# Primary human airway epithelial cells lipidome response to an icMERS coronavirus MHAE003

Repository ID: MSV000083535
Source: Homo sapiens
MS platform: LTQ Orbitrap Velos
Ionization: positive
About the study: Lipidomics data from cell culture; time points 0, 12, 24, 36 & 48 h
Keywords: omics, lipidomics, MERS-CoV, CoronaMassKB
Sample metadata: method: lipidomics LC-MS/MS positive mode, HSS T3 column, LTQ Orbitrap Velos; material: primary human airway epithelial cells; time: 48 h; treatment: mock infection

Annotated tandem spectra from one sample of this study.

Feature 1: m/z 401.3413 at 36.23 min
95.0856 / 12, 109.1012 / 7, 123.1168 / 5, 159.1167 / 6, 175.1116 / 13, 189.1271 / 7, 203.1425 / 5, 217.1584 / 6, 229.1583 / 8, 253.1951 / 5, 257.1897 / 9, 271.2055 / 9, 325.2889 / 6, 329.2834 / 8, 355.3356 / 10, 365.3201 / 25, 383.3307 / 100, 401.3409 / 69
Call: Ion formula C27H45O2+; adduct and structure open.
Assigned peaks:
  401.3409 = C27H45O2+ precursor
  383.3307 = C27H43O+ loss of H2O
  365.3201 = C27H41+ loss of 2 H2O
  355.3356 = C26H43+ loss of CH2O2
  329.2834 = C23H37O+ loss of C4H8O
  325.2889 = C24H37+ loss of C3H8O2
  271.2055 = C19H27O+ loss of C8H18O
  257.1897 = C18H25O+ loss of C9H20O
  229.1583 = C16H21O+ loss of C11H24O
  217.1584 = C15H21O+ loss of C12H24O
  203.1425 = C14H19O+ loss of C13H26O
  189.1271 = C13H17O+
  175.1116 = C12H15O+
  159.1167 = C12H15+
  123.1168 = C9H15+
  109.1012 = C8H13+
  95.0856 = C7H11+

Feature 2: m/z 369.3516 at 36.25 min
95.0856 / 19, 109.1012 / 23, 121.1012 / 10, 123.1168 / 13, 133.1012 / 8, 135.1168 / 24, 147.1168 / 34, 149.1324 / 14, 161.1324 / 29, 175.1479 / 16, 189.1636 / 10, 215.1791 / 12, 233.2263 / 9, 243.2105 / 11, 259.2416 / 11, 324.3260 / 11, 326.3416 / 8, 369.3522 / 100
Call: Ion formula C27H45+; adduct and structure open.
Assigned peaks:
  369.3522 = C27H45+ precursor
  259.2416 = C19H31+ loss of C8H14
  243.2105 = C18H27+ loss of C9H18
  233.2263 = C17H29+ loss of C10H16
  215.1791 = C16H23+ loss of C11H22
  189.1636 = C14H21+ loss of C13H24
  175.1479 = C13H19+ loss of C14H26
  161.1324 = C12H17+
  149.1324 = C11H17+
  147.1168 = C11H15+
  135.1168 = C10H15+
  133.1012 = C10H13+
  123.1168 = C9H15+
  121.1012 = C9H13+
  109.1012 = C8H13+
  95.0856 = C7H11+

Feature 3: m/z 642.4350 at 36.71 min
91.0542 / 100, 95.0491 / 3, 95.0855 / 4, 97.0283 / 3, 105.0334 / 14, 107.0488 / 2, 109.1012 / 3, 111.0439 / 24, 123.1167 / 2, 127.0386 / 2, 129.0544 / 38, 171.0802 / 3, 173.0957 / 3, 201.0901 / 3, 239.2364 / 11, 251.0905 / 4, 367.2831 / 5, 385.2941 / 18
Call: Ion C38H60NO7+, likely [M+NH4]+ of C38H56O7; structure open.
Assigned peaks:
  385.2941 = C22H41O5+
  367.2831 = C22H39O4+
  251.0905 = C13H15O5+
  239.2364 = C16H31O+
  129.0544 = C6H9O3+
  111.0439 = C6H7O2+
  105.0334 = C7H5O+
  91.0542 = C7H7+
Candidates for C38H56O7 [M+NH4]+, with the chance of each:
  CCCCCCCCCCCCCCCCCC(=O)OCC(O)C1OC(c2ccccc2)OC2COC(c3ccccc3)OC21: 6%
  CC(C)CCCCCCCCCCCCCCC(=O)OCC(O)C1OC(c2ccccc2)OC2COC(c3ccccc3)OC21: 4%
  none of these: 90%

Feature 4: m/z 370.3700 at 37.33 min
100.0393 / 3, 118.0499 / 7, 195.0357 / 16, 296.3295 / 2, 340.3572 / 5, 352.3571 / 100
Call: No confident match or formula.

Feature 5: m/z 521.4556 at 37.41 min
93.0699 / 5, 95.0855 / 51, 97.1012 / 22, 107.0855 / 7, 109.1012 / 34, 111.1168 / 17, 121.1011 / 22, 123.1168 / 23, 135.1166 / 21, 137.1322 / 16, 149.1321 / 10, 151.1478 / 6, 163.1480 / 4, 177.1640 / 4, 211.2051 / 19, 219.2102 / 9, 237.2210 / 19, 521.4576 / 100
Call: Ion C33H61O4+, likely [M+H-H2O]+ of C33H62O5; structure open.
Assigned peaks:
  521.4576 = C33H61O4+ precursor
  237.2210 = C16H29O+
  219.2102 = C16H27+
  211.2051 = C14H27O+
  177.1640 = C13H21+
  163.1480 = C12H19+
  151.1478 = C11H19+
  149.1321 = C11H17+
  137.1322 = C10H17+
  135.1166 = C10H15+
  123.1168 = C9H15+
  121.1011 = C9H13+
  111.1168 = C8H15+
  109.1012 = C8H13+
  107.0855 = C8H11+
  97.1012 = C7H13+
  95.0855 = C7H11+
  93.0699 = C7H9+

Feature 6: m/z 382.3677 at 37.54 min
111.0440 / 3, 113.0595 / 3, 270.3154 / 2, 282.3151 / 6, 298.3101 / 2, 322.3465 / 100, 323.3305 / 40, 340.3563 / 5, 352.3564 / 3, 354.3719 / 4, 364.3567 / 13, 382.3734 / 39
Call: Ion C24H48NO2+, likely [M+H]+ of C24H47NO2; structure open.
Assigned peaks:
  364.3567 = C24H46NO+ loss of H2O
  340.3563 = C22H46NO+ loss of C2H2O
  323.3305 = C22H43O+ loss of C2H5NO
  322.3465 = C22H44N+ loss of C2H4O2
  282.3151 = C19H40N+ loss of C5H8O2

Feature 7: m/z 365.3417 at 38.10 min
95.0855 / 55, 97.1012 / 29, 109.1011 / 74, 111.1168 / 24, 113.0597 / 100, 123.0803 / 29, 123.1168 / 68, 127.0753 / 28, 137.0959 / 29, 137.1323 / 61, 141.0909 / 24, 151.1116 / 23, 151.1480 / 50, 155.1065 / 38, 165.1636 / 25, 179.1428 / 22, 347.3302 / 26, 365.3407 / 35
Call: Ion formula C24H45O2+; adduct and structure open.
Assigned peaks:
  365.3407 = C24H45O2+ precursor
  347.3302 = C24H43O+ loss of H2O
  179.1428 = C12H19O+ loss of C12H26O
  165.1636 = C12H21+
  155.1065 = C9H15O2+
  151.1480 = C11H19+
  151.1116 = C10H15O+
  141.0909 = C8H13O2+
  137.1323 = C10H17+
  137.0959 = C9H13O+
  127.0753 = C7H11O2+
  123.1168 = C9H15+
  123.0803 = C8H11O+
  113.0597 = C6H9O2+
  111.1168 = C8H15+
  109.1011 = C8H13+
  97.1012 = C7H13+
  95.0855 = C7H11+

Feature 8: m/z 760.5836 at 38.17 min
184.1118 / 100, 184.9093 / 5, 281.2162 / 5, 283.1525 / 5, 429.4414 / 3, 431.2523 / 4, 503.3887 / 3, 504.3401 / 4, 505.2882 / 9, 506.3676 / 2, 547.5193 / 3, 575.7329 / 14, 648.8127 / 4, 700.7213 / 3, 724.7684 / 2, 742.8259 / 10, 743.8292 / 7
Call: Ion formula C42H83NO8P+; adduct and structure open. Likely class: Glycerophospholipids.
Assigned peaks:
  283.1525 = C15H23O5+
  184.1118 = C13H14N+

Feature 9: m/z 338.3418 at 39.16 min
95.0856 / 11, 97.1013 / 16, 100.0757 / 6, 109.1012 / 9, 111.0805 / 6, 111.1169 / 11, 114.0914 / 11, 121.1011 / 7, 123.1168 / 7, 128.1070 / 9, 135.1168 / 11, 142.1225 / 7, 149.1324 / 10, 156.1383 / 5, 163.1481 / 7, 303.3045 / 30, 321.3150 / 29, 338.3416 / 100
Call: FA 22:1 amide, C22H43NO, [M+H]+ (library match).
Assigned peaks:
  338.3416 = C22H44NO+ precursor
  321.3150 = C22H41O+ loss of NH3
  303.3045 = C22H39+ loss of H2O + NH3
  163.1481 = C12H19+ loss of C10H25NO
  156.1383 = C9H18NO+ loss of C13H26
  149.1324 = C11H17+ loss of C11H27NO
  142.1225 = C8H16NO+ loss of C14H28
  135.1168 = C10H15+
  128.1070 = C7H14NO+
  123.1168 = C9H15+
  121.1011 = C9H13+
  114.0914 = C6H12NO+
  111.1169 = C8H15+
  109.1012 = C8H13+
  97.1013 = C7H13+

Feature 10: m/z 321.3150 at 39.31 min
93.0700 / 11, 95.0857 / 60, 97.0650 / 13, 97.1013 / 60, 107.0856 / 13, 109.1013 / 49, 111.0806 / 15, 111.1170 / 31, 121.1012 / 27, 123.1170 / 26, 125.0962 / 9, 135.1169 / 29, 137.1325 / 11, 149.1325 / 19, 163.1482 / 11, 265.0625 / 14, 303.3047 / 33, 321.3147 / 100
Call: Level 3: related to the [M+H-H2O]+ ion of Lactobacillic acid, CCCCCCC1CC1CCCCCCCCCC(=O)O, with +C3H6 (+42.0470 Da). That gives C22H41O+.
Assigned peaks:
  321.3147 = C22H41O+ precursor
  303.3047 = C22H39+ loss of H2O
  163.1482 = C12H19+ loss of C10H22O
  149.1325 = C11H17+ loss of C11H24O
  137.1325 = C10H17+ loss of C12H24O
  135.1169 = C10H15+ loss of C12H26O
  125.0962 = C8H13O+ loss of C14H28
  123.1170 = C9H15+ loss of C13H26O
  121.1012 = C9H13+
  111.1170 = C8H15+
  111.0806 = C7H11O+
  109.1013 = C8H13+
  107.0856 = C8H11+
  97.1013 = C7H13+
  97.0650 = C6H9O+
  95.0857 = C7H11+
  93.0700 = C7H9+

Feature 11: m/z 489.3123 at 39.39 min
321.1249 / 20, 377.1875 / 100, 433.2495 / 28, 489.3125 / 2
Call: Ion C29H46O4P+, likely [M+H]+ of C29H45O4P; structure open.
Assigned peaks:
  489.3125 = C29H46O4P+ precursor
  433.2495 = C25H38O4P+ loss of C4H8
  377.1875 = C21H30O4P+ loss of C8H16
  321.1249 = C17H22O4P+ loss of C12H24
Candidates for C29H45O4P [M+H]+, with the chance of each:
  bis(2,4-ditert-butylphenyl) methyl phosphate, COP(=O)(Oc1ccc(C(C)(C)C)cc1C(C)(C)C)Oc1ccc(C(C)(C)C)cc1C(C)(C)C: 31%
  none of these: 69%

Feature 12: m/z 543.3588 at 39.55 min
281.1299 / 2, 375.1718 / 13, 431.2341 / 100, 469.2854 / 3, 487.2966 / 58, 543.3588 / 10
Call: Ion C33H52O4P+, likely [M+H]+ of C33H51O4P; structure open.
Assigned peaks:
  543.3588 = C33H52O4P+ precursor
  487.2966 = C29H44O4P+ loss of C4H8
  431.2341 = C25H36O4P+ loss of C8H16
  375.1718 = C21H28O4P+ loss of C12H24
Candidates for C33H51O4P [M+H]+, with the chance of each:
  CCC(C)OP1(=O)Oc2c(cc(C(C)(C)C)cc2C(C)(C)C)Cc2cc(C(C)(C)C)cc(C(C)(C)C)c2O1: 14%
  none of these: 86%

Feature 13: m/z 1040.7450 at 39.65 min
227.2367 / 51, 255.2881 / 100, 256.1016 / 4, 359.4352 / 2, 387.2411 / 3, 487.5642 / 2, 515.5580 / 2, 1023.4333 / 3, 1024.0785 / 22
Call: No confident match or formula.

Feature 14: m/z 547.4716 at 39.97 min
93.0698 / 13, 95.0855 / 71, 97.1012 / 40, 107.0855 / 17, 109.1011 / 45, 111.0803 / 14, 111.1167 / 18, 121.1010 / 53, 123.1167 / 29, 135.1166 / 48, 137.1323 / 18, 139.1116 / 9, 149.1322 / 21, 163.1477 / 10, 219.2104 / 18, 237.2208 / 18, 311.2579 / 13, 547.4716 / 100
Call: Ion C35H63O4+, likely [M+H-H2O]+ of C35H64O5; structure open.
Assigned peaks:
  547.4716 = C35H63O4+ precursor
  311.2579 = C19H35O3+
  237.2208 = C16H29O+
  219.2104 = C16H27+
  163.1477 = C12H19+
  149.1322 = C11H17+
  139.1116 = C9H15O+
  137.1323 = C10H17+
  135.1166 = C10H15+
  123.1167 = C9H15+
  121.1010 = C9H13+
  111.1167 = C8H15+
  111.0803 = C7H11O+
  109.1011 = C8H13+
  107.0855 = C8H11+
  97.1012 = C7H13+
  95.0855 = C7H11+
  93.0698 = C7H9+

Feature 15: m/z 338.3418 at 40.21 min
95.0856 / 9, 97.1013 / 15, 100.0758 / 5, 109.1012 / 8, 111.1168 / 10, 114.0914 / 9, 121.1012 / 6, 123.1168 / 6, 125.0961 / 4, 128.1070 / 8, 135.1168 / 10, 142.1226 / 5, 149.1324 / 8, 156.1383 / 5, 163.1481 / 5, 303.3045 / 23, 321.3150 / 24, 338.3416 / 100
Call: Lipid FA 22:1 amide (C22H43NO, [M+H]+), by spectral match.
Assigned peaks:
  338.3416 = C22H44NO+ precursor
  321.3150 = C22H41O+ loss of NH3
  303.3045 = C22H39+ loss of H2O + NH3
  163.1481 = C12H19+ loss of C10H25NO
  156.1383 = C9H18NO+ loss of C13H26
  149.1324 = C11H17+ loss of C11H27NO
  142.1226 = C8H16NO+ loss of C14H28
  135.1168 = C10H15+
  128.1070 = C7H14NO+
  125.0961 = C8H13O+
  123.1168 = C9H15+
  121.1012 = C9H13+
  114.0914 = C6H12NO+
  111.1168 = C8H15+
  109.1012 = C8H13+
  100.0758 = C5H10NO+
  97.1013 = C7H13+
  95.0856 = C7H11+

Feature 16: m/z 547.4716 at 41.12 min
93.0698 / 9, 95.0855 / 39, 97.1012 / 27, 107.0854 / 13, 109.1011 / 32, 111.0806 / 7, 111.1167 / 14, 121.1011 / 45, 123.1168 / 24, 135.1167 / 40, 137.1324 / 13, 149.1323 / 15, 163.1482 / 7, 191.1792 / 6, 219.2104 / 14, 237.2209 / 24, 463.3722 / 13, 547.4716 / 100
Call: Ion C35H63O4+, likely [M+H-H2O]+ of C35H64O5; structure open. Likely class: Glycerolipids.
Assigned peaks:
  547.4716 = C35H63O4+ precursor
  237.2209 = C16H29O+
  219.2104 = C16H27+
  191.1792 = C14H23+
  163.1482 = C12H19+
  149.1323 = C11H17+
  137.1324 = C10H17+
  135.1167 = C10H15+
  123.1168 = C9H15+
  121.1011 = C9H13+
  111.1167 = C8H15+
  111.0806 = C7H11O+
  109.1011 = C8H13+
  107.0854 = C8H11+
  97.1012 = C7H13+
  95.0855 = C7H11+
  93.0698 = C7H9+

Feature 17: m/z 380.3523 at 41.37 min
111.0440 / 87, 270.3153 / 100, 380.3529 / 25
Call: Ion C24H46NO2+, likely [M+H]+ of C24H45NO2; structure open.
Assigned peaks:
  380.3529 = C24H46NO2+ precursor
  270.3153 = C18H40N+ loss of C6H6O2
  111.0440 = C6H7O2+
Candidates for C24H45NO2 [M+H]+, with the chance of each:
  CCCCCCCCCCCCCCCCCCNCc1ccc(CO)o1 (in silico): 23%
  none of these: 77%

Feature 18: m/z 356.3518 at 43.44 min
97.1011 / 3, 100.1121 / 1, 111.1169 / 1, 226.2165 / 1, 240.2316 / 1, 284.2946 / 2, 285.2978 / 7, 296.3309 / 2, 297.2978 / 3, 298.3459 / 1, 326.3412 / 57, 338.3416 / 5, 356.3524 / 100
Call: Ion C22H46NO2+, likely [M+H]+ of C22H45NO2; structure open.
Assigned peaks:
  356.3524 = C22H46NO2+ precursor
  338.3416 = C22H44NO+ loss of H2O
  326.3412 = C21H44NO+ loss of CH2O
  97.1011 = C7H13+

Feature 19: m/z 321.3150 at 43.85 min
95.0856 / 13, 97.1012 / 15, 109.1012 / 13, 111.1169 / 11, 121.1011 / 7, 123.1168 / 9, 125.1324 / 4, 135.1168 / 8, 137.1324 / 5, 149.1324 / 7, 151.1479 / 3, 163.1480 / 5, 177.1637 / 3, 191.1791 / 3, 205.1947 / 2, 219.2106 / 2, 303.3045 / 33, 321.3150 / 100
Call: Ion formula C22H41O+; adduct and structure open.
Assigned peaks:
  321.3150 = C22H41O+ precursor
  303.3045 = C22H39+ loss of H2O
  219.2106 = C16H27+ loss of C6H14O
  205.1947 = C15H25+ loss of C7H16O
  191.1791 = C14H23+ loss of C8H18O
  177.1637 = C13H21+ loss of C9H20O
  163.1480 = C12H19+ loss of C10H22O
  151.1479 = C11H19+ loss of C11H22O
  149.1324 = C11H17+ loss of C11H24O
  137.1324 = C10H17+ loss of C12H24O
  135.1168 = C10H15+ loss of C12H26O
  125.1324 = C9H17+ loss of C13H24O
  123.1168 = C9H15+ loss of C13H26O
  121.1011 = C9H13+
  111.1169 = C8H15+
  109.1012 = C8H13+
  97.1012 = C7H13+
  95.0856 = C7H11+

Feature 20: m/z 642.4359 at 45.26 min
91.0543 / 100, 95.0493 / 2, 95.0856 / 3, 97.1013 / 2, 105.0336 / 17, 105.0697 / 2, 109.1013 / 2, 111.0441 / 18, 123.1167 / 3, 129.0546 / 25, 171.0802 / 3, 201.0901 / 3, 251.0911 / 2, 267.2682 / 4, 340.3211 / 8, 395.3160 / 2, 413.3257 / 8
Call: Ion C38H60NO7+, likely [M+NH4]+ of C38H56O7; structure open.
Assigned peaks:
  413.3257 = C24H45O5+
  340.3211 = C21H42NO2+
  267.2682 = C18H35O+
  129.0546 = C6H9O3+
  111.0441 = C6H7O2+
  105.0336 = C7H5O+
  91.0543 = C7H7+
Candidates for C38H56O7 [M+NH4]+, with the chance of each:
  CCCCCCCCCCCCCCCCCC(=O)OCC(O)C1OC(c2ccccc2)OC2COC(c3ccccc3)OC21: 7%
  CC(C)CCCCCCCCCCCCCCC(=O)OCC(O)C1OC(c2ccccc2)OC2COC(c3ccccc3)OC21: 4%
  none of these: 89%

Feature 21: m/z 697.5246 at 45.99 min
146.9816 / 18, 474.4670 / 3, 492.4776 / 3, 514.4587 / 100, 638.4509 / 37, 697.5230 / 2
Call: Lipid SM 32:1;O2 (C37H75N2O6P, [M+Na]+); chains and positions are not fixed.
Assigned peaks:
  697.5230 = C37H75N2NaO6P+ precursor
  638.4509 = C34H66NNaO6P+ loss of C3H9N
  146.9816 = C2H5NaO4P+

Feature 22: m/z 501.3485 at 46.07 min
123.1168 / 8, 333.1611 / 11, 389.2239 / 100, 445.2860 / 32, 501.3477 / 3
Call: Ion C31H50O3P+, likely [M+H]+ of C31H49O3P; structure open.
Assigned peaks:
  501.3477 = C31H50O3P+ precursor
  445.2860 = C27H42O3P+ loss of C4H8
  389.2239 = C23H34O3P+ loss of C8H16
  333.1611 = C19H26O3P+ loss of C12H24
  123.1168 = C9H15+

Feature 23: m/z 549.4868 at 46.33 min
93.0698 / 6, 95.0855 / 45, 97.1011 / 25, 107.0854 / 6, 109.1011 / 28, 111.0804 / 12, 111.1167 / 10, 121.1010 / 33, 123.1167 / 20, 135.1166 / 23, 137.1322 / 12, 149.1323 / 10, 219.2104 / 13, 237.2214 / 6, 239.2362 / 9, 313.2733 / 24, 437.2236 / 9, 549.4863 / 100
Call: Ion C35H65O4+, likely [M+H-H2O]+ of C35H66O5; structure open.
Assigned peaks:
  549.4863 = C35H65O4+ precursor
  313.2733 = C19H37O3+
  239.2362 = C16H31O+
  237.2214 = C16H29O+
  219.2104 = C16H27+
  149.1323 = C11H17+
  137.1322 = C10H17+
  135.1166 = C10H15+
  123.1167 = C9H15+
  121.1010 = C9H13+
  111.1167 = C8H15+
  111.0804 = C7H11O+
  109.1011 = C8H13+
  107.0854 = C8H11+
  97.1011 = C7H13+
  95.0855 = C7H11+
  93.0698 = C7H9+

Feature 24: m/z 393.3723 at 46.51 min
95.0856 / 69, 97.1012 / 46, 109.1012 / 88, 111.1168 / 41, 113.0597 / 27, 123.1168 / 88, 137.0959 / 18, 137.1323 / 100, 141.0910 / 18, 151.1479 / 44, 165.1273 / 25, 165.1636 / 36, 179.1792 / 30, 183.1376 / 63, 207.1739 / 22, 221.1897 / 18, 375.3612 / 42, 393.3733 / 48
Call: Ion formula probably C26H49O2+.
Assigned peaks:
  393.3733 = C26H49O2+ precursor
  375.3612 = C26H47O+ loss of H2O
  221.1897 = C15H25O+ loss of C11H24O
  207.1739 = C14H23O+ loss of C12H26O
  183.1376 = C11H19O2+
  179.1792 = C13H23+
  165.1636 = C12H21+
  165.1273 = C11H17O+
  151.1479 = C11H19+
  141.0910 = C8H13O2+
  137.1323 = C10H17+
  137.0959 = C9H13O+
  123.1168 = C9H15+
  113.0597 = C6H9O2+
  111.1168 = C8H15+
  109.1012 = C8H13+
  97.1012 = C7H13+
  95.0856 = C7H11+

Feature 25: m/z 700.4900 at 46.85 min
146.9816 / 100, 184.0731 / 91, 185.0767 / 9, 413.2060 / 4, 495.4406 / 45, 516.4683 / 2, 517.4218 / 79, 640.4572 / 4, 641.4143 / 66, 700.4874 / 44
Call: C36H72NO8P, [M+Na]+: PC 28:0 or an isomer (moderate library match).
Assigned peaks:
  700.4874 = C36H72NNaO8P+ precursor
  641.4143 = C33H63NaO8P+ loss of C3H9N
  413.2060 = C19H35NaO6P+
  146.9816 = C2H5NaO4P+

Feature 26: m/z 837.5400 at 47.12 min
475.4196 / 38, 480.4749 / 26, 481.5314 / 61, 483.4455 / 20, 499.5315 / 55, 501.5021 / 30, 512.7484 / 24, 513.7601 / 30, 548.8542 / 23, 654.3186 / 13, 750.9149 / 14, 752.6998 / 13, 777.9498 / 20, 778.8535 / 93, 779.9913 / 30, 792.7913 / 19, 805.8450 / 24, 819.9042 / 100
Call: Not annotated.

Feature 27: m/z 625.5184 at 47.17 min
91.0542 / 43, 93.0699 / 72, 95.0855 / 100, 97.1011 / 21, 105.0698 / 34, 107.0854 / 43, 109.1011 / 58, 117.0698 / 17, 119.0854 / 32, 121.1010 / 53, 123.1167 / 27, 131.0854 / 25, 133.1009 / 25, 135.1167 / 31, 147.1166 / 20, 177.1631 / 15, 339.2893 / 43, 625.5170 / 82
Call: Ion C41H69O4+, likely [M+H-H2O]+ of C41H70O5; structure open.
Assigned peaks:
  625.5170 = C41H69O4+ precursor
  339.2893 = C21H39O3+
  177.1631 = C13H21+
  147.1166 = C11H15+
  135.1167 = C10H15+
  133.1009 = C10H13+
  131.0854 = C10H11+
  123.1167 = C9H15+
  121.1010 = C9H13+
  119.0854 = C9H11+
  117.0698 = C9H9+
  109.1011 = C8H13+
  107.0854 = C8H11+
  105.0698 = C8H9+
  97.1011 = C7H13+
  95.0855 = C7H11+
  93.0699 = C7H9+
  91.0542 = C7H7+

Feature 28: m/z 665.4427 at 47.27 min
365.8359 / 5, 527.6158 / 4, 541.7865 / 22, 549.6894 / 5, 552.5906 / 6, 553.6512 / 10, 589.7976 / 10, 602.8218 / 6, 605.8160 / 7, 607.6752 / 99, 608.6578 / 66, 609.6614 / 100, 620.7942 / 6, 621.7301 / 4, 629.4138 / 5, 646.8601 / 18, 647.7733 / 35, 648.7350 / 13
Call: Not annotated.

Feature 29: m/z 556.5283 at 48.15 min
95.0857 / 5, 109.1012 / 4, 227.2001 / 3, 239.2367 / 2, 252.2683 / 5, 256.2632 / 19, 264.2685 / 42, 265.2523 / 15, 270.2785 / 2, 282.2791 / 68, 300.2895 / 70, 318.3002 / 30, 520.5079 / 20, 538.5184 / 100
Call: Ion C34H70NO4+, likely [M+H]+ of C34H69NO4; structure open.
Assigned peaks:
  538.5184 = C34H68NO3+ loss of H2O
  520.5079 = C34H66NO2+ loss of 2 H2O
  318.3002 = C18H40NO3+
  300.2895 = C18H38NO2+
  282.2791 = C18H36NO+
  265.2523 = C18H33O+
  264.2685 = C18H34N+
  256.2632 = C16H34NO+
  252.2683 = C17H34N+
  95.0857 = C7H11+
